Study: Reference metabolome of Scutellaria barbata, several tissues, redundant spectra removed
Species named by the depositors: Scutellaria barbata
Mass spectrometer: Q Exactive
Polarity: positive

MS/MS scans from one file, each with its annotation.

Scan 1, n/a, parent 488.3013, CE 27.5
79.055:4[C6H7+] 81.070:6[C6H9+] 93.070:5[C7H9+] 95.086:5[C7H11+] 105.070:5[C8H9+] 107.086:5[C8H11+] 119.085:5[C9H11+] 121.101:4[C9H13+] 124.039:100[C6H6NO2+] 147.117:4[C11H15+]
What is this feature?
Best ion formula, uncertain: C28H42NO6+.

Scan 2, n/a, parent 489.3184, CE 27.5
67.055:2[C5H7+] 81.071:3[C6H9+] 105.070:2[C8H9+] 107.086:1[C8H11+] 429.297:34[C25H42NaO4+ (C2H4O2 lost)] 430.300:2 489.318:100[C27H46NaO6+ (precursor)]
Annotation?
Likely formula C27H46O6 ([M+Na]+, ion C27H46NaO6+).

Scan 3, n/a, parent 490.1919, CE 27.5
69.034:5[C4H5O+] 81.034:5[C5H5O+] 85.029:15[C4H5O2+] 87.008:5 97.029:6[C5H5O2+] 109.029:6[C6H5O2+] 127.039:8[C6H7O3+] 167.070:100[C9H11O3+] 225.112:21
Which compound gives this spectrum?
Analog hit: 4-Acetyl-2-methoxyphenyl 6-O-(6-deoxy-alpha-L-mannopyranosyl)-beta-D-glucopyranoside | COc1cc(C(C)=O)ccc1OC1OC(COC2OC(C)C(O)C(O)C2O)C(O)C(O)C1O | [M+NH4]+ | delta -2.0157 | -H2. Formula C21H28O12, [M+NH4]+. The link is tentative.

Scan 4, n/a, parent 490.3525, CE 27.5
55.055:11[C4H7+] 67.055:16[C5H7+] 69.071:15[C5H9+] 69.996:7 79.055:19[C6H7+] 81.071:29[C6H9+] 83.050:52[C5H7O+] 89.060:15 91.055:15[C7H7+] 93.070:27[C7H9+] 95.050:31[C6H7O+] 95.086:21[C7H11+] 105.070:100[C8H9+] 107.086:25[C8H11+] 109.102:10[C8H13+] 119.086:22[C9H11+] 121.065:8[C8H9O+] 121.102:15[C9H13+] 131.086:12[C10H11+] 133.086:7 133.101:25[C10H13+] 145.101:20[C11H13+] 147.117:14[C11H15+] 159.117:17[C12H15+] 161.133:8[C12H17+] 171.117:8[C13H15+] 173.133:7[C13H17+] 201.164:9
Which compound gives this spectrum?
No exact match. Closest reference: Zizyberanalic acid, C=C(C)C1CCC2(C(=O)O)CCC3(C)C(CCC4C5(C)C(C=O)C(O)C(C)(C)C5CCC43C)C12 ([M+NH4]+ 488.3734), shifted by +1.9793 (+O -CH2). Likely C29H44O5, observed as [M+NH4]+. The scaffold is a hypothesis.

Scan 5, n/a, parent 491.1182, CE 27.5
254.057:4 271.060:11[C15H11O5+] 282.052:5 299.055:10[C16H11O6+] 300.063:16[C16H12O6+•] 315.086:100[C17H15O6+] 491.118:4[C23H23O12+ (precursor)]
What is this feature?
Likely formula C23H22O12 ([M+H]+, ion C23H23O12+). Likely class: Flavonoids.

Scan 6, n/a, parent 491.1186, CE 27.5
254.057:5 271.060:11[C15H11O5+] 282.052:6 299.055:11[C16H11O6+] 300.063:16[C16H12O6+•] 315.086:100[C17H15O6+] 491.119:4[C23H23O12+ (precursor)]
Annotation?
Likely formula C23H22O12 ([M+H]+, ion C23H23O12+).

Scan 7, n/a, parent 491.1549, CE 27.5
153.018:5[C7H5O4+] 181.013:4[C8H5O5+] 199.024:5[C8H7O6+] 271.060:8[C15H11O5+] 299.055:66[C16H11O6+] 314.078:11[C17H14O6+•] 329.102:100[C18H17O6+] 330.105:5 491.155:11[C24H27O11+ (precursor)]
Annotation?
Likely formula C24H26O11 ([M+H]+, ion C24H27O11+).

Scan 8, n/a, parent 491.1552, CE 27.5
165.018:5[C8H5O4+] 169.013:5[C7H5O5+] 285.076:8[C16H13O5+] 299.055:15[C16H11O6+] 300.063:4 313.070:11[C17H13O6+] 314.078:9 315.086:21[C17H15O6+] 329.102:100[C18H17O6+]
Best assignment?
Likely formula C24H26O11 ([M+H]+, ion C24H27O11+).
Chance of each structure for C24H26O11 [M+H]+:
  COc1ccccc1-c1cc(=O)c2c(OC3OC(CO)C(O)C(O)C3O)cc(OC)c(OC)c2o1: 16%
  other: 84%

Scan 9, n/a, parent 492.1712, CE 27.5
53.039:10[C4H5+] 55.019:11[C3H3O+] 69.034:38[C4H5O+] 71.050:7[C4H7O+] 73.029:10[C3H5O2+] 81.034:38[C5H5O+] 85.029:94[C4H5O2+] 87.008:40[C3H3O3+] 97.029:35[C5H5O2+] 99.045:14[C5H7O2+] 105.019:29[C3H5O4+] 108.045:9 109.029:38[C6H5O2+] 121.065:9[C8H9O+] 127.039:68[C6H7O3+] 131.049:7[C9H7O+] 145.050:28[C6H9O4+] 149.060:16[C9H9O2+] 151.039:61[C8H7O3+] 159.029:19[C6H7O5+] 167.070:85[C9H11O3+] 177.055:34[C10H9O3+] 209.081:28[C11H13O4+] 221.081:7[C12H13O4+] 227.091:100[C11H15O5+] 231.049:9[C9H11O7+] 251.091:7[C13H15O5+] 313.091:7
Best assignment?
Likely formula C20H26O13 ([M+NH4]+, ion C20H30NO13+).

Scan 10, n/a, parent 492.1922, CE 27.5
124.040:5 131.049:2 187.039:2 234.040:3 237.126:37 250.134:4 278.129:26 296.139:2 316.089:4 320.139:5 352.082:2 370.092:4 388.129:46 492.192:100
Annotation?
No confident match or formula.

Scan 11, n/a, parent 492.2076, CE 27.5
67.055:9[C5H7+] 69.034:11[C4H5O+] 79.055:10[C6H7+] 81.034:9[C5H5O+] 85.029:30[C4H5O2+] 85.065:42[C5H9O+] 87.008:11[C3H3O3+] 93.070:11[C7H9+] 97.029:11[C5H5O2+] 105.019:12[C3H5O4+] 105.071:9[C8H9+] 107.086:16[C8H11+] 109.029:10[C6H5O2+] 119.086:8[C9H11+] 121.101:14[C9H13+] 127.039:16[C6H7O3+] 131.086:26[C10H11+] 133.101:14[C10H13+] 145.050:8[C6H9O4+] 145.101:15[C11H13+] 149.096:21[C10H13O+] 163.112:9[C11H15O+] 167.107:11[C10H15O2+] 173.132:12[C13H17+] 191.107:31[C12H15O2+] 209.117:42[C12H17O3+] 209.153:18[C13H21O2+] 227.128:100[C12H19O4+]
Which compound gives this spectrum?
Likely formula C21H30O12 ([M+NH4]+, ion C21H34NO12+). Likely class: Fatty Acyls.
Chance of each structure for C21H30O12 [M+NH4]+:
  O=C(O)CC(=O)OCC1OC(OCCC=CCC2C(=O)CCC2CC(=O)O)C(O)C(O)C1O (in silico): 16%
  other: 84%

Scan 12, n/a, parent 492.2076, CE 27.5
71.050:6[C4H7O+] 79.055:8[C6H7+] 87.045:10[C4H7O2+] 91.055:7[C7H7+] 93.070:8[C7H9+] 105.070:7[C8H9+] 107.050:4[C7H7O+] 107.086:14[C8H11+] 121.065:13[C8H9O+] 121.102:7[C9H13+] 131.086:65[C10H11+] 145.101:14[C11H13+] 149.096:30[C10H13O+] 163.112:11[C11H15O+] 191.107:22[C12H15O2+] 209.117:100[C12H17O3+]
Which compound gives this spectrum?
Likely formula C21H30O12 ([M+NH4]+, ion C21H34NO12+).

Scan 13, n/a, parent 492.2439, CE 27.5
57.071:6[C4H9+] 67.055:9[C5H7+] 69.034:9[C4H5O+] 79.055:64[C6H7+] 81.034:11[C5H5O+] 81.071:19[C6H9+] 85.029:25[C4H5O2+] 87.008:15[C3H3O3+] 87.045:16[C4H7O2+] 91.055:12[C7H7+] 93.070:61[C7H9+] 97.029:11[C5H5O2+] 99.044:6[C5H7O2+] 105.019:12[C3H5O4+] 107.086:31[C8H11+] 109.028:9[C6H5O2+] 117.070:6[C9H9+] 127.039:14[C6H7O3+] 133.100:9[C10H13+] 135.117:83[C10H15+] 139.075:13[C8H11O2+] 149.132:52[C11H17+] 153.090:9 159.029:7[C6H7O5+] 159.117:6[C12H15+] 177.127:40[C12H17O+] 209.154:100[C13H21O2+] 227.164:36[C13H23O3+]
Which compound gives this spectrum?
Likely formula C22H34O11 ([M+NH4]+, ion C22H38NO11+).
Chance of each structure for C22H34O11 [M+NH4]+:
  CCC=CCC1C(CC(=O)OC)CCC1OC1OC(COC(=O)CC(=O)O)C(O)C(O)C1O (in silico): 15%
  other: 85%

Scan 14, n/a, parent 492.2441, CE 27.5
69.034:19[C4H5O+] 81.034:14[C5H5O+] 85.029:41[C4H5O2+] 87.008:15[C3H3O3+] 93.070:12[C7H9+] 95.050:21[C6H7O+] 95.086:11[C7H11+] 97.029:15[C5H5O2+] 97.065:29[C6H9O+] 99.045:9[C5H7O2+] 105.018:18[C3H5O4+] 105.070:14[C8H9+] 107.086:18[C8H11+] 109.029:13[C6H5O2+] 109.065:30[C7H9O+] 119.086:18[C9H11+] 121.102:22[C9H13+] 127.039:20[C6H7O3+] 133.101:34[C10H13+] 135.081:9[C9H11O+] 145.049:9[C6H9O4+] 147.117:38[C11H15+] 153.091:25[C9H13O2+] 165.128:18[C11H17O+] 173.133:18[C13H17+] 191.143:38[C13H19O+] 209.154:100[C13H21O2+] 227.164:77[C13H23O3+]
Annotation?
Likely formula C22H34O11 ([M+NH4]+, ion C22H38NO11+).

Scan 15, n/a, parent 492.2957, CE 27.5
67.055:14[C5H7+] 81.071:20[C6H9+] 91.055:12[C7H7+] 93.070:16[C7H9+] 95.086:26[C7H11+] 98.985:18 105.070:28[C8H9+] 107.086:14[C8H11+] 109.102:15[C8H13+] 113.000:29 119.086:45[C9H11+] 131.085:11[C10H11+] 133.101:58[C10H13+] 145.101:20[C11H13+] 147.117:17[C11H15+] 159.117:17[C12H15+] 171.117:14[C13H15+] 173.132:12[C13H17+] 183.117:13[C14H15+] 185.132:13[C14H17+] 195.123:13[C8H19O5+] 197.133:16[C15H17+] 199.148:12[C15H19+] 201.164:11[C15H21+] 239.179:11[C18H23+] 253.195:14[C19H25+] 299.200:100[C20H27O2+] 317.211:47[C20H29O3+]
Annotation?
Ion formula C27H42NO7+; adduct and structure open.

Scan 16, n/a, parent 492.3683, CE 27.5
55.055:28[C4H7+] 67.055:42[C5H7+] 69.071:32[C5H9+] 69.085:23 69.089:49 79.055:34[C6H7+] 81.070:94[C6H9+] 88.022:20 91.055:39[C7H7+] 93.070:73[C7H9+] 95.049:15[C6H7O+] 95.086:70[C7H11+] 105.070:90[C8H9+] 107.086:71[C8H11+] 109.101:41[C8H13+] 117.070:17[C9H9+] 119.086:100[C9H11+] 121.102:46[C9H13+] 131.085:20[C10H11+] 133.101:34[C10H13+] 135.116:35[C10H15+] 145.101:31[C11H13+] 147.117:46[C11H15+] 157.102:25[C12H13+] 159.117:24[C12H15+] 161.133:16[C12H17+] 171.116:14[C13H15+] 175.148:17[C13H19+]
What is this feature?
Likely formula C29H46O5 ([M+NH4]+, ion C29H50NO5+).

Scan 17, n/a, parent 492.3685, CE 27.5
67.055:41[C5H7+] 70.066:31 79.055:32[C6H7+] 81.070:59[C6H9+] 83.050:39[C5H7O+] 88.076:34 91.055:40[C7H7+] 93.070:58[C7H9+] 95.050:38[C6H7O+] 95.086:38[C7H11+] 102.092:22 105.070:100[C8H9+] 107.086:41[C8H11+] 109.101:27[C8H13+] 119.086:62[C9H11+] 121.102:27[C9H13+] 124.039:34 131.086:38[C10H11+] 133.101:36[C10H13+] 143.086:25[C11H11+] 145.101:40[C11H13+] 147.044:25[C9H7O2+] 147.117:42[C11H15+] 157.101:30[C12H13+] 159.117:42[C12H15+] 219.065:40[C12H11O4+] 256.263:42[C16H34NO+] 337.272:30
Best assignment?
Ion formula C29H50NO5+; adduct and structure open.

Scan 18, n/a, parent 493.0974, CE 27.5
168.005:12[C7H4O5+•] 180.088:5 186.016:5 302.042:45[C15H10O7+•] 317.065:100[C16H13O7+]
What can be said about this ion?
Likely formula C22H20O13 ([M+H]+, ion C22H21O13+). Likely class: Flavonoids.

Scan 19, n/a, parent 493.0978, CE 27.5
168.005:8 183.029:14[C8H7O5+] 186.016:5 302.042:26[C15H10O7+•] 317.065:100[C16H13O7+] 318.069:4 493.098:23[C22H21O13+ (precursor)]
Which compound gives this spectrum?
Likely formula C22H20O13 ([M+H]+, ion C22H21O13+). Likely class: Flavonoids.

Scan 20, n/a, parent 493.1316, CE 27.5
87.045:24[C4H7O2+] 89.060:12[C4H9O2+] 133.086:5[C6H13O3+] 245.078:100[C12H14NaO4+] 271.042:22[C9H12NaO8+] 449.141:7[C20H26NaO10+ (CO2 lost)] 493.130:29[C21H26NaO12+ (precursor)]
Annotation?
Likely formula C21H26O12 ([M+Na]+, ion C21H26NaO12+).
Chance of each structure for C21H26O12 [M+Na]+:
  CCCCOC(=O)c1ccccc1C(=O)OC1OC(COC(=O)CC(=O)O)C(O)C(O)C1O (in silico): 14%
  other: 86%

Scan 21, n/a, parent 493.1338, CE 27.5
184.000:8 202.011:9 270.053:9 287.055:7[C15H11O6+] 298.048:10[C16H10O6+•] 302.042:52[C15H10O7+•] 315.050:5[C16H11O7+] 316.058:11[C16H12O7+•] 317.065:100[C16H13O7+] 318.069:5 331.081:89[C17H15O7+]
What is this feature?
Ion formula C23H25O12+; adduct and structure open. Likely class: Flavonoids.

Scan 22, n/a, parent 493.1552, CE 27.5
69.034:7[C4H5O+] 81.034:8[C5H5O+] 85.029:33[C4H5O2+] 109.029:9[C6H5O2+] 123.044:9[C7H7O2+] 127.039:8[C6H7O3+] 147.044:12[C9H7O2+] 151.039:39[C8H7O3+] 163.039:14[C9H7O3+] 165.055:13[C9H9O3+] 169.050:24[C8H9O4+] 175.039:10[C10H7O3+] 181.049:47[C9H9O4+] 189.055:8[C11H9O3+] 193.050:100[C10H9O4+] 205.049:12[C11H9O4+] 207.065:21[C11H11O4+] 211.060:75[C10H11O5+] 217.050:7[C12H9O4+] 229.050:10[C13H9O4+] 235.060:78[C12H11O5+] 247.060:61[C13H11O5+] 259.060:36[C14H11O5+] 265.070:18 277.071:31 295.081:22[C14H15O7+] 313.093:22[C14H17O8+] 331.103:11[C14H19O9+]
Identity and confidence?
Likely formula C20H28O14 ([M+H]+, ion C20H29O14+). Likely class: Organooxygen compounds.
Chance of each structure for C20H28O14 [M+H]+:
  CC(=O)c1c(O)cc(O)c(C2OC(CO)C(O)C(O)C2O)c1OC1OC(CO)C(O)C(O)C1O (in silico): 5%
  CC(=O)c1c(O)cc(OC2OC(CO)C(O)C(O)C2O)c(C2OC(CO)C(O)C(O)C2O)c1O (in silico): 4%
  CC(=O)c1c(OC2OC(CO)C(O)C(O)C2O)cc(O)c(C2OC(CO)C(O)C(O)C2O)c1O: 3%
  other: 88%
